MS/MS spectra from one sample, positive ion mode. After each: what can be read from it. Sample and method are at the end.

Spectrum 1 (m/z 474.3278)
58.0659: 13
59.0499: 36 C3H7O+
87.0445: 29 C4H7O2+
89.0602: 100 C4H9O2+
101.0600: 9 C5H9O2+
102.0919: 4
103.0756: 13 C5H11O2+
133.0858: 43 C6H13O3+
140.1433: 4
147.1018: 13 C7H15O3+
177.1114: 9
191.1277: 4 C9H19O4+
215.1754: 10
235.1533: 4
413.2661: 4
457.3006: 28
458.3074: 3
474.3263: 10 C21H48NO10+ precursor
-> C21H48NO10+; most likely C21H44O10 as [M+NH4]+. No structure assigned. Likely class: Organooxygen compounds. (p = 0.96). Observed at 103 s.
Chance of each structure for C21H44O10 [M+NH4]+: CCOCCOCCOCCOCCOCCOCCOCCOCCOCCOC, p=12%; something else, p=88%

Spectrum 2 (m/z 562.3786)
59.0500: 32 C3H7O+
73.0290: 3
73.0656: 3
87.0446: 21 C4H7O2+
89.0602: 100 C4H9O2+
101.0601: 12 C5H9O2+
103.0391: 3
103.0756: 18 C5H11O2+
133.0858: 43 C6H13O3+
147.1012: 10 C7H15O3+
177.1120: 12 C8H17O4+
191.1277: 4
545.3511: 11
562.3783: 8 C25H56NO12+ precursor
-> C25H56NO12+; most likely C25H52O12 as [M+NH4]+. No structure assigned. Likely class: Organooxygen compounds. (p = 0.97). Observed at 106 s.
Chance of each structure for C25H52O12 [M+NH4]+: CC(C)OCCOCCOCCOCCOCCOCCOCCOCCOCCOCCOCCO, p=6%; CCOCCOCCOCCOCCOCCOCCOCCOCCOCCOCCOCCOC, p=5%; CC(COCCOCCOCCOCCOCCO)OCC(C)OCC(C)OCCOCCOCCO (in silico), p=4%; something else, p=85%

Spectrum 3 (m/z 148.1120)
56.0502: 3 C3H6N+ (loss of C7H8)
64.9279: 3
65.0392: 2 C5H5+ (loss of C5H9N)
70.0657: 3 C4H8N+ (loss of C6H6)
72.0814: 35 C4H10N+ (loss of C6H4)
84.0449: 3
91.0546: 2 C7H7+ (loss of C3H7N)
102.0552: 1
103.0394: 7
103.0545: 2 C8H7+ (loss of C2H7N)
115.0542: 2
117.0700: 13 C9H9+ (loss of CH5N)
121.0284: 11
121.0393: 2
123.9644: 6
130.1222: 2
133.0886: 10
148.1119: 100 C10H14N+ precursor
-> Composition C10H14N+; not identified further. (p = 0.98). Observed at 108 s.
Chance of each structure for C10H15NO [M+H-H2O]+: Ephedrine, CNC(C)C(O)c1ccccc1, p=23%; something else, p=77%

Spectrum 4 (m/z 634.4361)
59.0500: 36 C3H7O+
73.0291: 9 C3H5O2+
73.0653: 3
85.0653: 4 C5H9O+
87.0446: 21 C4H7O2+
89.0602: 100 C4H9O2+
101.0601: 11 C5H9O2+
103.0394: 4 C4H7O3+
103.0757: 19 C5H11O2+
117.0547: 4 C5H9O3+
131.0702: 4 C6H11O3+
133.0859: 41 C6H13O3+
147.1014: 13 C7H15O3+
161.1172: 4
177.1120: 8 C8H17O4+
191.1272: 7
617.4120: 7 C29H61O13+ (loss of NH3)
634.4370: 12 C29H64NO13+ precursor
-> C29H64NO13+; most likely C29H60O13 as [M+NH4]+. No structure assigned. Likely class: Organooxygen compounds. (p = 0.94). Observed at 108 s.

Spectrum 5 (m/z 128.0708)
55.0550: 2
69.0706: 4 C5H9+ (loss of CHNO2)
70.0658: 11 C4H8N+ (loss of C2H2O2)
82.0657: 65 C5H8N+ (loss of CH2O2)
83.0498: 3 C5H7O+ (loss of CH3NO)
83.0690: 3
83.0860: 4
84.0813: 69 C5H10N+ (loss of CO2)
85.0291: 2
85.0652: 3 C5H9O+ (loss of HNCO)
86.0969: 3
109.1015: 2
128.0707: 100 C6H10NO2+ precursor
-> Composition C6H10NO2+; not identified further. (p = 0.99). Observed at 111 s.

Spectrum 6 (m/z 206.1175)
56.0503: 5 C3H6N+
84.9602: 3
91.0547: 5 C7H7+
115.0544: 5 C9H7+ (loss of C3H9NO2)
117.0700: 49 C9H9+ (loss of C3H7NO2)
131.0732: 4
131.0853: 4
146.0599: 17 C9H8NO+ (loss of C3H8O)
146.0963: 27 C10H12N+ (loss of C2H4O2)
147.1038: 6
149.0601: 5 C9H9O2+ (loss of C3H7N)
149.0959: 100 C10H13O+ (loss of C2H3NO)
150.0994: 5
174.0911: 34 C11H12NO+ (loss of CH4O)
206.1172: 51 C12H16NO2+ precursor
-> Composition C12H16NO2+; not identified further. (p = 0.99). Observed at 112 s.

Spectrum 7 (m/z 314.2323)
60.0816: 9 C3H10N+
85.0289: 100 C4H5O2+
227.1175: 4
241.0969: 6
255.1127: 14
255.1577: 8
283.1074: 8
314.2321: 49 C17H32NO4+ precursor
-> Composition C17H32NO4+; not identified further. Likely class: Fatty Acyls. (p = 1.00). Observed at 112 s.

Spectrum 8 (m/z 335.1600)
57.0707: 5 C4H9+
60.0815: 3
70.0658: 4
84.0813: 4
97.0653: 4 C6H9O+
113.0598: 5 C6H9O2+
128.0706: 100 C6H10NO2+
156.0653: 7 C7H10NO3+
215.1178: 4
243.1125: 6
275.1387: 12
303.1335: 5
311.9418: 13
316.2017: 4
-> C17H23N2O5+; most likely C17H22N2O5 as [M+H]+. No structure assigned. (p = 0.96). Observed at 114 s.
Chance of each structure for C17H22N2O5 [M+H]+: COC(=O)C(Cc1ccccc1)NC(=O)N1CCCC1C(=O)OC, p=32%; something else, p=68%

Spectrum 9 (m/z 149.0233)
65.0393: 6 C5H5+ (loss of C3O3)
69.0707: 3
91.0547: 3
93.0703: 7
107.0859: 12
111.0443: 4
117.0702: 8
121.0286: 94 C7H5O2+ (loss of CO)
121.1014: 7
123.9645: 6
124.9681: 4
149.0233: 100 C8H5O3+ precursor
-> Composition C8H5O3+; not identified further. (p = 1.00). Observed at 116 s.

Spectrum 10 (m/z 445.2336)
57.0706: 3
59.0612: 100 C2H7N2+
60.0816: 12 C3H10N+
69.0454: 88 C3H5N2+
70.0487: 4
105.0703: 20 C8H9+
119.0856: 24 C9H11+
121.0648: 3
135.0803: 4
376.2592: 38
377.2625: 15
-> Composition C24H33N2O6+; not identified further. Another ion of the same compound would help confirm this. (p = 0.93). Observed at 124 s.

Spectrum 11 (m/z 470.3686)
55.0550: 11 C4H7+
57.0707: 30 C4H9+
59.0499: 100 C3H7O+
69.0705: 7 C5H9+
83.0861: 11 C6H11+
87.0810: 22 C5H11O+
89.0602: 62 C4H9O2+
101.0602: 7 C5H9O2+
101.0965: 43 C6H13O+
103.0758: 43 C5H11O2+
115.1121: 10 C7H15O+
131.1067: 9 C7H15O2+
145.1222: 26 C8H17O2+
159.1378: 66 C9H19O2+
203.1640: 24 C11H23O3+
217.1796: 15 C12H25O3+
453.3421: 44
470.3690: 19 C23H52NO8+ precursor
-> C23H52NO8+; most likely C23H48O8 as [M+NH4]+. No structure assigned. Likely class: Organooxygen compounds. (p = 0.96). Observed at 140 s.
Chance of each structure for C23H48O8 [M+NH4]+: CCCCOCCCOCCOCCOCCOCCOCCOCCOCCCC (in silico), p=8%; CCCCCOCCOCCOCCOCCOCCOCCOCCOCCCC, p=4%; something else, p=88%

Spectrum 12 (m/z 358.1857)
60.0816: 5
85.0289: 26 C4H5O2+
99.0443: 7 C5H7O2+
119.0495: 9 C8H7O+
195.1015: 100 C11H15O3+
196.1047: 5
237.1117: 21
255.1228: 8 C13H19O5+
-> Composition C17H28NO7+; not identified further. (p = 0.97). Observed at 143 s.

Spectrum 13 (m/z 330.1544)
55.0551: 4
57.0706: 5 C4H9+
58.0659: 11
67.0549: 4 C5H7+
83.0863: 5 C6H11+
85.0654: 5 C5H9O+
92.0210: 7
95.0860: 5 C7H11+
98.9846: 20
163.0750: 23 C10H11O2+
175.9007: 5
195.1017: 100 C11H15O3+
237.1119: 22 C13H17O4+ (loss of C2H7NO3)
285.1498: 31
295.2269: 9
297.1254: 6
-> C15H24NO7+; most likely C15H20O7 as [M+NH4]+. No structure assigned. (p = 0.90). Observed at 144 s.

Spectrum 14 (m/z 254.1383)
59.0612: 34
92.0194: 5
108.9268: 11
116.9681: 29
132.9626: 3
168.9842: 5
180.1017: 15 C10H14NO2+ (loss of C3H6O2)
195.0358: 18
195.1014: 100 C11H15O3+ (loss of C2H5NO)
196.1055: 4
222.1115: 4
237.1119: 18 C13H17O4+ (loss of NH3)
-> Composition C13H20NO4+; not identified further. (p = 0.99). Observed at 145 s.

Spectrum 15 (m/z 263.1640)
67.0549: 3
69.0342: 4
69.0706: 3
83.0497: 4
95.0495: 5 C6H7O+
99.0809: 100 C6H11O+
111.0442: 5 C6H7O2+
119.0860: 3
133.0648: 12 C9H9O+
135.0808: 4
149.0596: 13 C9H9O2+
195.1144: 5
-> C16H23O3+; most likely C16H22O3 as [M+H]+. No structure assigned. (p = 0.91). Observed at 151 s.

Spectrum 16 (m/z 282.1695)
57.0707: 7 C4H9+
69.0705: 3
149.0232: 14 C8H5O3+
150.0265: 18
151.0283: 22
208.1330: 15 C12H18NO2+ (loss of C3H6O2)
223.1326: 100 C13H19O3+ (loss of C2H5NO)
224.1364: 4
250.1422: 5
265.1429: 19
-> Composition C15H24NO4+; not identified further. (p = 0.99). Observed at 176 s.

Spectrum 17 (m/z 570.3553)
60.0815: 4 C3H10N+
86.0969: 19 C5H12N+
104.1073: 9 C5H14NO+
124.9998: 9 C2H6O4P+
146.9816: 4
184.0731: 100 C5H15NO4P+
570.3539: 15 C30H53NO7P+ precursor
-> Composition C30H53NO7P+; not identified further. (p = 1.00). Observed at 204 s.

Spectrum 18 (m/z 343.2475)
55.0186: 8 C3H3O+
81.0704: 27 C6H9+
83.0862: 9 C6H11+
89.0602: 9
93.0703: 22 C7H9+
95.0858: 24 C7H11+
109.0649: 12 C7H9O+
109.1012: 12 C8H13+
111.0443: 10 C6H7O2+
119.0492: 9 C8H7O+
143.0704: 28 C7H11O3+
169.0856: 100 C9H13O3+
220.1412: 13
240.2324: 10
275.2007: 23 C18H27O2+ (loss of CH8O3)
293.2102: 10
307.2265: 38
325.2380: 51 C19H33O4+ (loss of H2O)
-> C19H35O5+; most likely C19H34O5 as [M+H]+. No structure assigned. (p = 0.92). Observed at 207 s.

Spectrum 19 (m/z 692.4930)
59.0499: 44 C3H7O+
71.0862: 8 C5H11+
73.0288: 8 C3H5O2+
85.1017: 18 C6H13+
87.0446: 10 C4H7O2+
89.0602: 100 C4H9O2+
92.0229: 18
103.0757: 18 C5H11O2+
116.9677: 8
133.0857: 38 C6H13O3+
177.1115: 18
184.0733: 7
195.0356: 10
261.2199: 9
305.2491: 6 C20H33O2+
499.1970: 20
628.0173: 5
692.4907: 18 C36H70NO11+ precursor
-> C36H70NO11+; most likely C36H66O11 as [M+NH4]+. No structure assigned. (p = 0.93). Observed at 211 s.
Chance of each structure for C36H66O11 [M+NH4]+: CCCCCCCCCCc1ccc(OCCOCCOCCOCCOCCOCCOCCOCCOCCOCCO)cc1 (in silico), p=17%; CCCCCc1ccc(OCCOCCOCCOCCOCCOCCOCCOCCOCCOCCO)c(CCCCC)c1, p=7%; CCCCCCCCCCc1ccccc1OCCOCCOCCOCCOCCOCCOCCOCCOCCOCCO, p=4%; something else, p=72%

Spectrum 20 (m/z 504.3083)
62.0608: 41 C2H8NO+
67.0550: 25 C5H7+
69.0706: 10 C5H9+
79.0548: 10 C6H7+
81.0704: 28 C6H9+
83.0495: 26 C5H7O+
86.0970: 10
93.0703: 22 C7H9+
95.0858: 20 C7H11+
98.9845: 10 H4O4P+
105.0701: 9 C8H9+
107.0859: 14 C8H11+
332.2940: 14
363.2891: 100
364.2931: 11
447.1922: 10
486.2963: 29
504.3015: 47
-> LPE 20:3, C25H46NO7P, [M+H]+; lysophosphatidylethanolamine by its class-specific fragments. Observed at 224 s.

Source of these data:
Organism or sample type: Homo sapiens
Acquired on: Q-Exactive MS
Study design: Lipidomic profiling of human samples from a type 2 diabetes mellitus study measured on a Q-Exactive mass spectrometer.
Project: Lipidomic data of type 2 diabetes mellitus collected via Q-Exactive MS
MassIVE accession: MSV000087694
